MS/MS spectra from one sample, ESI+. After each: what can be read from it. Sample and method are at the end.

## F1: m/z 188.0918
# Top (> 50 %)
142.0863 [C7H12NO2+ loss of CH2O2]
# High (20–50 %)
114.0916 [C6H12NO+ loss of C2H2O3]
# Mid (5–20 %)
70.0658 [C4H8N+]; 72.0814 [C4H10N+]; 130.0500 [C5H8NO3+ loss of C3H6O]; 143.0896; 188.0918 [C8H14NO4+ precursor]
-> Ion C8H14NO4+, likely [M+H]+ of C8H13NO4; structure open. It comes off at 0.9 min.

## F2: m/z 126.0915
# Top (> 50 %)
126.0915 [C7H12NO+ precursor]
# High (20–50 %)
69.0342 [C4H5O+ loss of C3H7N]
# Mid (5–20 %)
55.0550 [C4H7+ loss of C3H5NO]; 58.0659 [C3H8N+ loss of C4H4O]; 84.9603; 98.0969 [C6H12N+ loss of CO]
# Low (≤ 5 %)
70.0375; 83.0497 [C5H7O+ loss of C2H5N]; 83.0861 [C6H11+ loss of HNCO]; 98.0605 [C5H8NO+ loss of C2H4]; 107.0859
-> Ion formula C7H12NO+; adduct and structure open. It comes off at 1.0 min.

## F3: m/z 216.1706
# Top (> 50 %)
126.0915 [C7H12NO+ loss of C3H10N2O]; 154.0862
# Mid (5–20 %)
127.0948; 155.0895; 171.1128 [C8H15N2O2+ loss of C2H7N]
-> Ion formula C10H22N3O2+; adduct and structure open. It comes off at 1.0 min.

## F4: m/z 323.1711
# Top (> 50 %)
70.0658 [C4H8N+]; 112.0509 [C4H6N3O+]; 113.0712 [C5H9N2O+]; 120.0811 [C8H10N+]; 166.0864 [C9H12NO2+]; 306.1447 [C15H20N3O4+ loss of NH3]
# High (20–50 %)
115.0869 [C5H11N2O+]; 243.1130 [C14H15N2O2+ loss of CH8N2O2]; 289.1183
# Mid (5–20 %)
97.0290 [C5H5O2+]; 109.8424; 114.0746; 121.0845; 141.0658 [C6H9N2O2+]; 172.7970; 180.8991; 195.9183; 197.8340; 260.1393 [C14H18N3O2+ loss of CH5NO2]; 279.9215; 307.1479; 323.1735 [C15H23N4O4+ precursor]
# Low (≤ 5 %)
59.9775
-> Ion C15H23N4O4+, likely [M+H]+ of C15H22N4O4; structure open. It comes off at 1.1 min.
Possible structures for C15H22N4O4 [M+H]+ (probability): NC(=O)NCCCC(N)C(=O)NC(Cc1ccccc1)C(=O)O (in silico): 21% | something else: 79%

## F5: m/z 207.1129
# Top (> 50 %)
162.0914 [C10H12NO+ loss of CH3NO]
# High (20–50 %)
91.0547 [C7H7+]; 119.0858 [C9H11+ loss of C2H4N2O2]
# Mid (5–20 %)
106.0655 [C7H8N+]; 117.0701 [C9H9+ loss of C2H6N2O2]; 163.0946; 207.1129 [C11H15N2O2+ precursor]
-> Neutral formula C11H14N2O2 ([M+H]+); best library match Phenylethylmalonamide, SMILES CCC(C(N)=O)(C(N)=O)c1ccccc1. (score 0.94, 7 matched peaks). It comes off at 1.9 min.

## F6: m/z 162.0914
# Top (> 50 %)
91.0548 [C7H7+ loss of C3H5NO]; 117.0702 [C9H9+ loss of CH3NO]; 139.9823
# High (20–50 %)
84.9603; 105.0339 [C7H5O+ loss of C3H7N]; 162.0915 [C10H12NO+ precursor]
# Mid (5–20 %)
80.9458; 92.0582; 98.9562; 102.9706; 106.0657 [C7H8N+ loss of C3H4O]; 116.9664; 117.9802; 118.0737; 119.0860 [C9H11+ loss of HNCO]; 120.9666; 138.0345; 140.0301
# Low (≤ 5 %)
69.0344 [C4H5O+ loss of C6H7N]; 120.9813; 139.0294; 145.0651 [C10H9O+ loss of NH3]
-> Ion formula C10H12NO+; adduct and structure open. May be an in-source fragment. It comes off at 1.9 min.

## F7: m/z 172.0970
# Top (> 50 %)
126.0916 [C7H12NO+ loss of CH2O2]
# Mid (5–20 %)
100.1125 [C6H14N+ loss of C2O3]; 127.0948; 130.9666; 148.9771
-> Ion C8H14NO3+, likely [M+H]+ of C8H13NO3; structure open. It comes off at 2.0 min.

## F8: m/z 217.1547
# Top (> 50 %)
126.0915 [C7H12NO+ loss of C3H9NO2]
# High (20–50 %)
172.0968 [C8H14NO3+ loss of C2H7N]; 172.9522; 176.9719
# Mid (5–20 %)
127.0951; 128.9512; 154.0868 [C8H12NO2+ loss of C2H9NO]; 154.9420; 165.0912; 183.1019
# Low (≤ 5 %)
155.1066 [C9H15O2+ loss of CH6N2O]
-> Ion C10H21N2O3+, likely [M+NH4]+ of C10H17NO3; structure open. It comes off at 2.0 min.

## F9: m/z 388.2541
# Top (> 50 %)
89.0602 [C4H9O2+]; 133.0860 [C6H13O3+]
# High (20–50 %)
70.0658
# Mid (5–20 %)
86.0970; 90.0636; 112.0872; 125.0963 [C8H13O+]; 146.0271; 149.0962 [C10H13O+]; 177.1121 [C8H17O4+]; 209.1538 [C13H21O2+]; 371.2273
# Low (≤ 5 %)
72.0814; 134.0894; 191.1433 [C13H19O+]; 372.2316
-> Ion formula C16H38NO9+; adduct and structure open. Class: Organooxygen compounds. It comes off at 2.4 min.

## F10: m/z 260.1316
# Top (> 50 %)
139.1118 [C9H15O+]
# High (20–50 %)
83.0498 [C5H7O+]; 98.9846; 122.0273 [C3H8NO2S+]; 127.0756 [C7H11O2+]
# Mid (5–20 %)
74.0972 [C4H12N+]; 79.0550 [C6H7+]; 81.0341 [C5H5O+]; 93.0706 [C7H9+]; 95.0861 [C7H11+]; 99.0445 [C5H7O2+]; 99.0809 [C6H11O+]; 109.0288 [C6H5O2+]; 109.0653 [C7H9O+]; 109.1017 [C8H13+]; 125.0965 [C8H13O+]; 127.0394 [C6H7O3+]; 133.1015 [C10H13+]; 140.1151; 153.0910 [C9H13O2+]; 155.1070 [C9H15O2+]; 167.1070 [C10H15O2+ loss of C2H7NOS]; 207.1019; 209.1535; 225.1124; 243.1233
# Low (≤ 5 %)
55.0551 [C4H7+]; 95.0498 [C6H7O+]; 97.0654 [C6H9O+]; 111.0809 [C7H11O+]; 121.1017 [C9H13+]; 123.0808 [C8H11O+]; 242.1213 [C12H20NO2S+ loss of H2O]
-> Ion C12H22NO3S+, likely [M+H]+ of C12H21NO3S; structure open. It comes off at 2.5 min.

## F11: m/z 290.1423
# Top (> 50 %)
122.0273 [C3H8NO2S+]; 203.0737 [C9H15O3S+ loss of C4H9NO]
# High (20–50 %)
71.0862 [C5H11+]; 99.0809 [C6H11O+]; 107.0859 [C8H11+]; 135.0806 [C9H11O+]; 153.0911 [C9H13O2+]; 171.1016 [C9H15O3+]; 274.1107 [C12H20NO4S+ loss of CH4]
# Mid (5–20 %)
76.0222 [C2H6NS+]; 79.0549 [C6H7+]; 93.0704 [C7H9+]; 99.0445 [C5H7O2+]; 105.0009 [C3H5O2S+]; 111.0444 [C6H7O2+]; 117.0702 [C9H9+]; 125.0963 [C8H13O+]; 132.0115 [C4H6NO2S+]; 228.1052 [C11H18NO2S+ loss of C2H6O2]
# Low (≤ 5 %)
67.0550 [C5H7+]; 175.0787 [C8H15O2S+]; 256.1004 [C12H18NO3S+ loss of CH6O]; 290.1418 [C13H24NO4S+ precursor]
-> Ion C13H24NO4S+, likely [M+H]+ of C13H23NO4S; structure open. It comes off at 2.8 min.

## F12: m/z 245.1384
# Top (> 50 %)
97.1016 [C7H13+]; 125.0963 [C8H13O+]; 189.1121 [C9H17O4+ loss of C3H4O]; 245.1383 [C12H21O5+ precursor]
# High (20–50 %)
55.0550 [C4H7+]; 83.0861 [C6H11+]; 107.0859 [C8H11+]; 171.1015 [C9H15O3+ loss of C3H6O2]; 227.1277 [C12H19O4+ loss of H2O]
# Mid (5–20 %)
57.0343; 67.0550 [C5H7+]; 69.0342 [C4H5O+]; 69.0706 [C5H9+]; 79.0549 [C6H7+]; 81.0705 [C6H9+]; 93.0704 [C7H9+]; 98.1050; 124.0871; 126.0996; 135.0805 [C9H11O+]; 143.1067 [C8H15O2+]; 153.0911 [C9H13O2+ loss of C3H8O3]; 190.1154; 228.1312
# Low (≤ 5 %)
109.1015 [C8H13+]
-> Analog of Azelaic acid (O=C(O)CCCCCCCC(=O)O); mass difference +56.0262, +C3H4O. Likely C12H20O5, observed as [M+H]+. The link is tentative. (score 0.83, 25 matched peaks). It comes off at 2.9 min.

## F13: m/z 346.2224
# Top (> 50 %)
267.1954 [C16H27O3+ loss of CH5NO3]
# High (20–50 %)
107.0859 [C8H11+]; 125.0964 [C8H13O+]; 143.1068 [C8H15O2+]; 181.1223 [C11H17O2+]; 249.1847 [C16H25O2+ loss of CH7NO4]; 285.2062 [C16H29O4+ loss of CH3NO2]; 293.1752 [C17H25O4+ loss of 2 H2O + NH3]; 311.1851
# Mid (5–20 %)
81.0706 [C6H9+]; 83.0498 [C5H7O+]; 93.0704 [C7H9+]; 95.0862 [C7H11+]; 97.0652 [C6H9O+]; 99.0445 [C5H7O2+]; 101.0604 [C5H9O2+]; 109.1015 [C8H13+]; 111.0808 [C7H11O+]; 119.0860 [C9H11+]; 121.1015 [C9H13+]; 123.0809 [C8H11O+]; 125.0599 [C7H9O2+]; 127.1118 [C8H15O+]; 133.1015 [C10H13+]; 136.0617; 141.0912 [C8H13O2+]; 147.1169 [C11H15+]; 149.1324 [C11H17+]; 153.0912 [C9H13O2+]; 155.1066 [C9H15O2+]; 163.1116 [C11H15O+]; 173.1326 [C13H17+]; 183.1018 [C10H15O3+]; 201.1637 [C15H21+]; 259.2055; 303.2162
-> Ion C17H32NO6+, likely [M+NH4]+ of C17H28O6; structure open. It comes off at 3.1 min.

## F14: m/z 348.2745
# Top (> 50 %)
181.1224 [C11H17O2+]; 249.1848 [C16H25O2+ loss of C2H13NO3]; 267.1954 [C16H27O3+ loss of C2H11NO2]
# High (20–50 %)
163.1117 [C11H15O+]; 285.2062 [C16H29O4+ loss of C2H9NO]
# Mid (5–20 %)
85.0655 [C5H9O+]; 93.0705 [C7H9+]; 95.0860 [C7H11+]; 97.0652 [C6H9O+]; 99.0446 [C5H7O2+]; 99.0809 [C6H11O+]; 107.0860 [C8H11+]; 109.0652 [C7H9O+]; 109.1014 [C8H13+]; 123.0805 [C8H11O+]; 125.0963 [C8H13O+]; 127.0754 [C7H11O2+]; 127.1119 [C8H15O+]; 133.1014 [C10H13+]; 136.0619; 141.0908 [C8H13O2+]; 143.1068 [C8H15O2+]; 145.1012 [C11H13+]; 147.1173 [C11H15+]; 149.1326 [C11H17+]; 151.1118 [C10H15O+]; 155.1068 [C9H15O2+]; 159.1174 [C12H15+]; 165.1279 [C11H17O+]; 173.1328 [C13H17+]; 201.1639 [C15H21+]; 231.1748 [C16H23O+]; 250.1884; 259.2055 [C18H27O+ loss of H11NO4]; 268.1988; 303.2166 [C16H31O5+ loss of C2H7N]
-> Ion C18H38NO5+, likely [M+NH4]+ of C18H34O5; structure open. It comes off at 3.1 min.

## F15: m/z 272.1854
# Top (> 50 %)
127.0755 [C7H11O2+]
# High (20–50 %)
237.1486 [C14H21O3+ loss of H2O + NH3]
# Mid (5–20 %)
71.0499 [C4H7O+]; 74.0971; 83.0497 [C5H7O+]; 90.9772; 93.0704 [C7H9+]; 95.0860 [C7H11+]; 99.0447 [C5H7O2+]; 109.1014 [C8H13+]; 121.1013 [C9H13+]; 123.0808 [C8H11O+]; 125.0962 [C8H13O+]; 128.0789; 133.1012 [C10H13+]; 139.0752 [C8H11O2+]; 147.1169 [C11H15+]; 151.1120 [C10H15O+]; 153.0912 [C9H13O2+]; 163.1116 [C11H15O+]; 169.0860 [C9H13O3+]; 192.9108; 209.1534 [C13H21O2+ loss of CH5NO2]; 219.1383 [C14H19O2+ loss of 2 H2O + NH3]; 221.1536; 239.1641
# Low (≤ 5 %)
97.0287 [C5H5O2+]; 99.0807 [C6H11O+]; 141.0910 [C8H13O2+]; 170.0886
-> Ion C14H26NO4+, likely [M+NH4]+ of C14H22O4; structure open. It comes off at 3.4 min.

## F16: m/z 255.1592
# Top (> 50 %)
195.1380 [C12H19O2+ loss of C2H4O2]
# High (20–50 %)
57.0707 [C4H9+]; 69.0706 [C5H9+]; 95.0861 [C7H11+]; 109.1017 [C8H13+]; 212.2371
# Mid (5–20 %)
67.0550 [C5H7+]; 71.0861 [C5H11+]; 80.9483; 81.0705 [C6H9+]; 83.0862 [C6H11+]; 85.1019 [C6H13+]; 97.0654 [C6H9O+]; 97.1018 [C7H13+]; 98.0681; 107.0858 [C8H11+]; 111.0806 [C7H11O+]; 111.1171 [C8H15+]; 123.0808 [C8H11O+]; 125.0963 [C8H13O+]; 133.0862; 135.0810 [C9H11O+]; 137.0961 [C9H13O+]; 139.0752 [C8H11O2+]; 149.0600; 149.1323 [C11H17+]; 150.1360; 151.1123 [C10H15O+]; 163.0753; 177.1271 [C12H17O+ loss of C2H6O3]; 196.1415; 201.9308; 229.2489; 232.9283; 237.7717; 255.1586 [C14H23O4+ precursor]
-> Ion C14H23O4+, likely [M+H]+ of C14H22O4; structure open. It comes off at 4.2 min.
Possible structures for C14H22O4 [M+H]+ (probability): (1-acetyloxy-3,7-dimethylocta-1,3-dienyl) acetate, CC(=O)OC(=CC(C)=CCCC(C)C)OC(C)=O: 6% | 4-octyl-3,3a,4,6a-tetrahydrofuro[2,3-c]furan-2,6-dione, CCCCCCCCC1OC(=O)C2OC(=O)CC12: 5% | Pestalolide B, C=C1C(=O)OC(C(=O)OC)C1CCCCCCC: 5% | something else: 84%

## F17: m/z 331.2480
# Top (> 50 %)
85.1018 [C6H13+]; 95.0861 [C7H11+]; 113.0965 [C7H13O+]; 121.1014 [C9H13+]; 139.1118 [C9H15O+]; 149.0598 [C9H9O2+]; 277.2162 [C18H29O2+ loss of 3 H2O]; 295.2267 [C18H31O3+ loss of 2 H2O]
# High (20–50 %)
67.0549 [C5H7+]; 69.0706 [C5H9+]; 71.0863 [C5H11+]; 81.0705 [C6H9+]; 93.0704 [C7H9+]; 107.0861 [C8H11+]; 109.1015 [C8H13+]; 147.1169 [C11H15+]; 165.1276 [C11H17O+]; 167.1069 [C10H15O2+]; 185.1172 [C10H17O3+]; 279.2323; 296.2300
# Mid (5–20 %)
57.0708 [C4H9+]; 79.0551 [C6H7+]; 83.0862 [C6H11+]; 91.0549 [C7H7+]; 97.0654 [C6H9O+]; 97.1019 [C7H13+]; 119.0861 [C9H11+]; 125.0965 [C8H13O+]; 135.1171 [C10H15+]; 149.0963 [C10H13O+]; 151.1122 [C10H15O+]; 155.1070 [C9H15O2+]; 183.1382 [C11H19O2+]; 203.1280 [C10H19O4+]; 278.2202
-> Ion C18H35O5+, likely [M+H]+ of C18H34O5; structure open. It comes off at 4.4 min.

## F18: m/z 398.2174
# Top (> 50 %)
105.0339 [C7H5O+]; 149.0598 [C9H9O2+]; 215.1279 [C11H19O4+]
# Mid (5–20 %)
80.9485; 90.9771; 106.0374; 129.0549 [C6H9O3+]; 150.0631; 216.1310; 259.1538 [C13H23O5+]
# Low (≤ 5 %)
71.0864 [C5H11+]; 85.1017 [C6H13+]; 111.0444 [C6H7O2+]; 147.0654 [C6H11O4+]
-> Ion C20H32NO7+, likely [M+NH4]+ of C20H28O7; structure open. It comes off at 4.6 min.
Possible structures for C20H28O7 [M+NH4]+ (probability): O=C(O)CCCCCCCC(=O)OCCOCCOC(=O)c1ccccc1 (in silico): 14% | something else: 86%

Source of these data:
Organism or sample type: Homo sapiens
Acquired on: Q Exactive
Study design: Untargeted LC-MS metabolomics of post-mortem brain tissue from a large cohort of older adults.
This injection: material: brain tissue
Project: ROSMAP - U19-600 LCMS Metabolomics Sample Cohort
Tags: brain
MassIVE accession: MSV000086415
